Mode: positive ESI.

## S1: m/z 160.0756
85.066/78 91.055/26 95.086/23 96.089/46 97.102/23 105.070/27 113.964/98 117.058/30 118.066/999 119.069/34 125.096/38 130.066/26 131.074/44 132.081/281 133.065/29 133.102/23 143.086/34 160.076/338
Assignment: The ion is C10H10NO+. Class: Indoles and derivatives. May be an in-source fragment. Confidence 1.00. RT = 652 s

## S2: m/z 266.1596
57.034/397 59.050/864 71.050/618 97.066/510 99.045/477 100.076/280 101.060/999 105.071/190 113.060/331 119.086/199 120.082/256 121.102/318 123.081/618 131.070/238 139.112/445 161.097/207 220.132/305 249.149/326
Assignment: The ion is C11H24NO6+. Confidence 0.94. RT = 652 s

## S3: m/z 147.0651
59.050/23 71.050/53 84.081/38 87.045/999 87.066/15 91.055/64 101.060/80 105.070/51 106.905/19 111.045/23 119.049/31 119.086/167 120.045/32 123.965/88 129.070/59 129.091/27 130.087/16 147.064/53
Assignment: C6H11O4+; most likely C6H10O4 as [M+H]+. No structure assigned. Confidence 0.95. RT = 657 s.
Structure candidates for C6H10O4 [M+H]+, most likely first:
- Monomethyl glutaric acid, COC(=O)CCCC(=O)O, p=0.23
- COC(=O)C(O)CC(C)=O, p=0.04
- Haliclonol, O=C1CC(CO)OCC1O, p=0.04
- something else, p=0.69

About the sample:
Sample origin: Mus musculus
MS platform: Q-Exactive
Study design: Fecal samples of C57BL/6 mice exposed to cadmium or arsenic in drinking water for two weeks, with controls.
Sample metadata: method: nanoLC Q-Exactive positive DDA; strain: C57BL/6; material: feces; medium: drinking water; time: 2 weeks exposure
Title: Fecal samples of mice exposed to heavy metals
